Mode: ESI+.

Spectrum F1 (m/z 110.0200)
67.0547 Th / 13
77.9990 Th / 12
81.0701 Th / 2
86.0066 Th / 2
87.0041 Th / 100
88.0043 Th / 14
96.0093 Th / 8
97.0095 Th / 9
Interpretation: Unknown. It comes off at 353 s.

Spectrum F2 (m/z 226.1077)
55.0549 Th / 25 <C4H7+>
59.0498 Th / 4 <C3H7O+>
66.0368 Th / 2
73.0660 Th / 2
83.0497 Th / 15 <C5H7O+>
84.0811 Th / 3 <C5H10N+>
101.0598 Th / 41 <C5H9O2+>
126.0551 Th / 71 <C6H8NO2+>
162.0074 Th / 3
163.1133 Th / 3
164.1072 Th / 3 <C10H14NO+>
166.0871 Th / 5 <C9H12NO2+>
179.1548 Th / 4
180.1026 Th / 18 <C10H14NO2+>
180.1407 Th / 2
207.1502 Th / 32
208.0969 Th / 36 <C11H14NO3+>
208.1531 Th / 5
226.1079 Th / 100 <precursor>
Interpretation: C11H16NO4+; most likely C11H15NO4 as [M+H]+. No structure assigned. It comes off at 145 s.
Structure candidates for C11H15NO4 [M+H]+, most likely first: 16% 5-(3-hydroxy-2-methyl-4-oxo-1-pyridinyl)pentanoic acid, Cc1c(O)c(=O)ccn1CCCCC(=O)O; 6% Cc1cc(O)cc(=O)n1CCCCC(=O)O (in silico); 78% something else

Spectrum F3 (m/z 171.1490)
55.0547 Th / 3
72.0447 Th / 56 <C3H6NO+>
83.0858 Th / 12 <C6H11+>
89.0711 Th / 80 <C3H9N2O+>
95.0115 Th / 2
171.1493 Th / 100 <precursor>
Interpretation: C9H19N2O+; most likely C9H18N2O as [M+H]+. No structure assigned. It comes off at 658 s.
Structure candidates for C9H18N2O [M+H]+, most likely first: 28% 3-Cyclohexyl-1,1-dimethylurea, CN(C)C(=O)NC1CCCCC1; 72% something else

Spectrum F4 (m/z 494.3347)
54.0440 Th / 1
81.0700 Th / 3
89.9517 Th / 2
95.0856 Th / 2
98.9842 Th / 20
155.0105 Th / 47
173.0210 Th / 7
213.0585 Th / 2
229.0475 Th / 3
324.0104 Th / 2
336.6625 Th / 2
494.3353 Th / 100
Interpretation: No confident match or formula. It comes off at 423 s.

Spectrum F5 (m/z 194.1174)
58.0656 Th / 20 <C3H8N+>
63.8891 Th / 3
121.8809 Th / 4
135.0440 Th / 57 <C8H7O2+>
185.0905 Th / 4
194.1176 Th / 100 <precursor>
Interpretation: C11H16NO2+; most likely C11H15NO2 as [M+H]+. No structure assigned. It comes off at 619 s.
Structure candidates for C11H15NO2 [M+H]+, most likely first: 24% 1,3-Benzodioxolylbutanamine, CCC(N)Cc1ccc2c(c1)OCO2; 5% 3-[[ethyl(methyl)amino]methyl]benzoic acid, CCN(C)Cc1cccc(C(=O)O)c1; 3% CNC(C)Cc1cccc(C(=O)O)c1 (in silico); 68% something else

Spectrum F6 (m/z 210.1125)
55.0548 Th / 3 <C4H7+>
59.0039 Th / 2
73.0650 Th / 2 <C4H9O+>
83.0493 Th / 2 <C5H7O+>
96.0444 Th / 24 <C5H6NO+>
101.0597 Th / 3 <C5H9O2+>
106.0683 Th / 2
110.0598 Th / 14 <C6H8NO+>
128.9510 Th / 2
140.0712 Th / 2 <C7H10NO2+>
146.0956 Th / 2 <C10H12N+>
164.1069 Th / 10 <C10H14NO+>
182.0448 Th / 4
182.1171 Th / 3 <C10H16NO2+>
192.1019 Th / 11 <C11H14NO2+>
210.1123 Th / 100 <precursor>
Interpretation: The ion is C11H16NO3+. It comes off at 80 s.

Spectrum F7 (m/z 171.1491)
55.0547 Th / 2
72.0447 Th / 53 <C3H6NO+>
83.0857 Th / 11 <C6H11+>
89.0710 Th / 81 <C3H9N2O+>
171.1493 Th / 100 <precursor>
Interpretation: C9H19N2O+; most likely C9H18N2O as [M+H]+. No structure assigned. It comes off at 628 s.
Structure candidates for C9H18N2O [M+H]+, most likely first: 28% 3-Cyclohexyl-1,1-dimethylurea, CN(C)C(=O)NC1CCCCC1; 72% something else

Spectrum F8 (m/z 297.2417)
57.0705 Th / 5 <C4H9+>
67.0545 Th / 27 <C5H7+>
69.0701 Th / 7 <C5H9+>
71.0858 Th / 100 <C5H11+>
81.0699 Th / 26 <C6H9+>
83.0855 Th / 15 <C6H11+>
93.0700 Th / 5 <C7H9+>
95.0855 Th / 36 <C7H11+>
97.1008 Th / 5 <C7H13+>
99.0804 Th / 90 <C6H11O+>
105.0698 Th / 7 <C8H9+>
107.0856 Th / 7 <C8H11+>
109.1013 Th / 17 <C8H13+>
119.0852 Th / 9 <C9H11+>
121.1011 Th / 8 <C9H13+>
135.1163 Th / 8 <C10H15+>
145.1007 Th / 13 <C11H13+>
147.1167 Th / 56 <C11H15+>
153.1280 Th / 5 <C10H17O+>
163.1130 Th / 5
163.1481 Th / 15 <C12H19+>
165.1274 Th / 23 <C11H17O+>
167.1438 Th / 8 <C11H19O+>
187.1482 Th / 6
243.2115 Th / 19 <C18H27+>
261.2202 Th / 9
279.2305 Th / 46
283.0312 Th / 14
Interpretation: The ion is C18H33O3+. It comes off at 404 s.

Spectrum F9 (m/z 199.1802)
55.0548 Th / 4 <C4H7+>
57.0706 Th / 4
69.0704 Th / 8 <C5H9+>
72.0452 Th / 5 <C3H6NO+>
74.0967 Th / 100 <C4H12N+>
76.9339 Th / 4
80.8948 Th / 3
83.0812 Th / 3
83.0860 Th / 19 <C6H11+>
90.9768 Th / 25
91.0543 Th / 42 <C7H7+>
92.0578 Th / 7
97.1016 Th / 16 <C7H13+>
100.0755 Th / 38 <C5H10NO+>
107.0859 Th / 3
115.9641 Th / 5
116.9620 Th / 13
117.9596 Th / 41
121.1016 Th / 4 <C9H13+>
134.9729 Th / 7
135.9705 Th / 20
158.1548 Th / 25 <C9H20NO+>
163.1490 Th / 17
199.1804 Th / 30 <precursor>
Interpretation: C11H23N2O+; most likely C11H22N2O as [M+H]+. No structure assigned. Class: Organic carbonic acids and derivatives. It comes off at 417 s.
Structure candidates for C11H22N2O [M+H]+, most likely first: 38% 3-cyclohexyl-1,1-diethylurea, CCN(CC)C(=O)NC1CCCCC1; 62% something else

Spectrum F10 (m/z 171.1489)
55.0547 Th / 7 <C4H7+>
62.9819 Th / 2
72.0447 Th / 58 <C3H6NO+>
83.0856 Th / 13 <C6H11+>
89.0710 Th / 86 <C3H9N2O+>
171.1493 Th / 100 <precursor>
Interpretation: C9H19N2O+; most likely C9H18N2O as [M+H]+. No structure assigned. It comes off at 689 s.
Structure candidates for C9H18N2O [M+H]+, most likely first: 28% 3-Cyclohexyl-1,1-dimethylurea, CN(C)C(=O)NC1CCCCC1; 72% something else

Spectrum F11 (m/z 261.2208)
57.0702 Th / 6 <C4H9+>
58.0309 Th / 7
66.0299 Th / 6
67.0547 Th / 10 <C5H7+>
69.0702 Th / 7 <C5H9+>
81.0702 Th / 11 <C6H9+>
90.9764 Th / 13
93.0699 Th / 16 <C7H9+>
95.0858 Th / 9 <C7H11+>
107.0856 Th / 13 <C8H11+>
109.1008 Th / 8 <C8H13+>
119.0857 Th / 9 <C9H11+>
131.0857 Th / 8 <C10H11+>
149.1327 Th / 9 <C11H17+>
224.7611 Th / 7
229.2540 Th / 7
243.2099 Th / 17 <C18H27+>
248.8169 Th / 8
261.2210 Th / 100 <precursor>
Interpretation: The ion is C18H29O+. It comes off at 414 s.

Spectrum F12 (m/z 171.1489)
55.0547 Th / 3
72.0447 Th / 62 <C3H6NO+>
83.0857 Th / 17 <C6H11+>
89.0710 Th / 90 <C3H9N2O+>
116.9719 Th / 3
139.9872 Th / 2
171.1492 Th / 100 <precursor>
Interpretation: C9H19N2O+; most likely C9H18N2O as [M+H]+. No structure assigned. It comes off at 598 s.
Structure candidates for C9H18N2O [M+H]+, most likely first: 28% 3-Cyclohexyl-1,1-dimethylurea, CN(C)C(=O)NC1CCCCC1; 72% something else

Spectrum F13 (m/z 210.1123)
56.9700 Th / 5
67.0546 Th / 7 <C5H7+>
80.0501 Th / 7 <C5H6N+>
82.0654 Th / 13 <C5H8N+>
84.0813 Th / 8 <C5H10N+>
85.0650 Th / 9 <C5H9O+>
94.0654 Th / 25 <C6H8N+>
110.0603 Th / 26 <C6H8NO+>
120.0810 Th / 25 <C8H10N+>
146.0964 Th / 15 <C10H12N+>
148.1114 Th / 7 <C10H14N+>
149.0958 Th / 9 <C10H13O+>
150.0915 Th / 37 <C9H12NO+>
164.0697 Th / 8
164.1071 Th / 35 <C10H14NO+>
176.0470 Th / 6
176.0714 Th / 10 <C10H10NO2+>
192.1025 Th / 53 <C11H14NO2+>
194.0820 Th / 8 <C10H12NO3+>
210.1123 Th / 100 <precursor>
Interpretation: The ion is C11H16NO3+. It comes off at 124 s.

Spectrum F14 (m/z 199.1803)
57.0608 Th / 2
69.0701 Th / 3
72.0450 Th / 3
74.0967 Th / 100 <C4H12N+>
83.0857 Th / 3
90.9767 Th / 16
91.0543 Th / 30 <C7H7+>
92.0578 Th / 7
100.0758 Th / 27 <C5H10NO+>
105.0819 Th / 3
112.9861 Th / 3
116.9620 Th / 13
117.9598 Th / 12
124.8807 Th / 4
128.9508 Th / 3
134.9724 Th / 4
146.9604 Th / 3
158.1542 Th / 17 <C9H20NO+>
199.1808 Th / 28 <precursor>
Interpretation: C11H23N2O+; most likely C11H22N2O as [M+H]+. No structure assigned. It comes off at 340 s.
Structure candidates for C11H22N2O [M+H]+, most likely first: 38% 3-cyclohexyl-1,1-diethylurea, CCN(CC)C(=O)NC1CCCCC1; 62% something else

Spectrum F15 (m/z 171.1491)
55.0547 Th / 3 <C4H7+>
72.0447 Th / 47 <C3H6NO+>
72.9376 Th / 2
83.0857 Th / 14 <C6H11+>
88.9527 Th / 22
89.0710 Th / 81 <C3H9N2O+>
89.9399 Th / 3
93.0574 Th / 2
100.1118 Th / 6 <C6H14N+>
107.9500 Th / 2
125.9610 Th / 2
130.9666 Th / 13
147.9698 Th / 2
148.9774 Th / 29
156.0930 Th / 3
171.1493 Th / 100 <precursor>
Interpretation: The ion is C9H19N2O+. It comes off at 382 s.
Structure candidates for C9H18N2O [M+H]+, most likely first: 37% 3-Cyclohexyl-1,1-dimethylurea, CN(C)C(=O)NC1CCCCC1; 63% something else

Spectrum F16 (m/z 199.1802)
52.0347 Th / 2
74.0967 Th / 100 <C4H12N+>
83.0856 Th / 3
83.9957 Th / 2
90.9767 Th / 19
91.0544 Th / 28 <C7H7+>
92.0578 Th / 5
100.0757 Th / 23 <C5H10NO+>
116.9618 Th / 6
117.9596 Th / 19
134.9727 Th / 7
146.8370 Th / 3
151.9809 Th / 3
158.1541 Th / 16 <C9H20NO+>
199.1810 Th / 24 <precursor>
Interpretation: C11H23N2O+; most likely C11H22N2O as [M+H]+. No structure assigned. Class: Organic carbonic acids and derivatives. It comes off at 372 s.
Structure candidates for C11H22N2O [M+H]+, most likely first: 38% 3-cyclohexyl-1,1-diethylurea, CCN(CC)C(=O)NC1CCCCC1; 62% something else

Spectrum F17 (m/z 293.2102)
55.0548 Th / 8 <C4H7+>
67.0547 Th / 31 <C5H7+>
69.0702 Th / 12 <C5H9+>
71.0860 Th / 7 <C5H11+>
79.0545 Th / 21 <C6H7+>
81.0701 Th / 48 <C6H9+>
91.0541 Th / 7 <C7H7+>
93.0700 Th / 36 <C7H9+>
95.0492 Th / 12 <C6H7O+>
95.0855 Th / 29 <C7H11+>
105.0700 Th / 10 <C8H9+>
107.0856 Th / 19 <C8H11+>
109.0646 Th / 7 <C7H9O+>
109.1014 Th / 34 <C8H13+>
121.1013 Th / 25 <C9H13+>
131.0858 Th / 9 <C10H11+>
133.1012 Th / 21 <C10H13+>
135.1171 Th / 10 <C10H15+>
147.1167 Th / 11 <C11H15+>
149.0963 Th / 12 <C10H13O+>
151.1117 Th / 30 <C10H15O+>
153.0913 Th / 11 <C9H13O2+>
159.1171 Th / 7 <C12H15+>
163.1117 Th / 8 <C11H15O+>
167.1067 Th / 21 <C10H15O2+>
247.2063 Th / 8 <C17H27O+>
275.1998 Th / 38 <C18H27O2+>
293.2096 Th / 100 <precursor>
Interpretation: The ion is C18H29O3+. Class: Fatty Acyls. It comes off at 314 s.

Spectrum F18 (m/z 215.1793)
67.0546 Th / 1 <C5H7+>
74.0967 Th / 2
79.0544 Th / 2 <C6H7+>
81.0700 Th / 5 <C6H9+>
83.0857 Th / 1 <C6H11+>
91.0543 Th / 2 <C7H7+>
93.0699 Th / 5 <C7H9+>
95.0855 Th / 8 <C7H11+>
105.0699 Th / 8 <C8H9+>
107.0856 Th / 9 <C8H11+>
109.1011 Th / 5 <C8H13+>
117.0697 Th / 1 <C9H9+>
119.0856 Th / 11 <C9H11+>
120.0888 Th / 1
121.1011 Th / 10 <C9H13+>
123.1168 Th / 1 <C9H15+>
131.0855 Th / 4 <C10H11+>
133.1011 Th / 13 <C10H13+>
135.1167 Th / 3 <C10H15+>
145.1012 Th / 11 <C11H13+>
147.1170 Th / 4 <C11H15+>
157.0263 Th / 1
159.1169 Th / 15 <C12H15+>
173.1326 Th / 7 <C13H17+>
187.1483 Th / 3 <C14H19+>
215.1796 Th / 100 <precursor>
Interpretation: The ion is C16H23+. It comes off at 344 s.

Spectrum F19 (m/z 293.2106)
67.0546 Th / 18 <C5H7+>
69.0702 Th / 2 <C5H9+>
71.0858 Th / 2 <C5H11+>
74.9538 Th / 2
79.0546 Th / 3 <C6H7+>
81.0701 Th / 20 <C6H9+>
93.0272 Th / 3
93.0701 Th / 4 <C7H9+>
95.0856 Th / 22 <C7H11+>
109.1013 Th / 12 <C8H13+>
121.1010 Th / 4 <C9H13+>
121.1229 Th / 2
122.1329 Th / 3
123.0806 Th / 3 <C8H11O+>
123.1175 Th / 3 <C9H15+>
131.0857 Th / 3 <C10H11+>
137.0956 Th / 3 <C9H13O+>
151.1116 Th / 14 <C10H15O+>
187.2055 Th / 3
207.8045 Th / 3
221.9842 Th / 3
275.1991 Th / 6
275.2307 Th / 3
278.1573 Th / 3
293.2106 Th / 100 <precursor>
Interpretation: Ion formula probably C18H29O3+. It comes off at 352 s.

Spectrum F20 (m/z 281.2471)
55.0549 Th / 30 <C4H7+>
57.0704 Th / 97 <C4H9+>
67.0547 Th / 54 <C5H7+>
69.0703 Th / 52 <C5H9+>
71.0859 Th / 100 <C5H11+>
79.0545 Th / 23 <C6H7+>
81.0701 Th / 94 <C6H9+>
83.0857 Th / 44 <C6H11+>
85.1014 Th / 8 <C6H13+>
91.0543 Th / 14 <C7H7+>
93.0699 Th / 10 <C7H9+>
95.0856 Th / 47 <C7H11+>
97.1013 Th / 36 <C7H13+>
105.0700 Th / 12 <C8H9+>
107.0856 Th / 34 <C8H11+>
109.1013 Th / 35 <C8H13+>
111.1170 Th / 14 <C8H15+>
119.0856 Th / 12 <C9H11+>
121.1016 Th / 17 <C9H13+>
123.1169 Th / 40 <C9H15+>
133.1011 Th / 22 <C10H13+>
135.1169 Th / 8 <C10H15+>
141.1276 Th / 46 <C9H17O+>
147.1170 Th / 11 <C11H15+>
161.1327 Th / 12
245.2269 Th / 11 <C18H29+>
263.2367 Th / 8 <C18H31O+>
281.2476 Th / 9 <precursor>
Interpretation: The ion is C18H33O2+. Class: Fatty Acyls. It comes off at 488 s.

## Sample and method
Organism or sample type: Rattus norvegicus
Instrument: Q Exactive
Study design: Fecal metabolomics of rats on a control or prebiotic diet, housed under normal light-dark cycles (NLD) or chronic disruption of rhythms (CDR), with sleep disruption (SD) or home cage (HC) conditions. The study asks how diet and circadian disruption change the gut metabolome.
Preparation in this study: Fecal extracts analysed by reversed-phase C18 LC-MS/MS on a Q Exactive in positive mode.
Sample: treatment: prebiotic diet; material: feces
Project: ONR Primary - Rat - fecal
Keywords: ONR, Stool, metabolomics, sleep, GNPS
Repository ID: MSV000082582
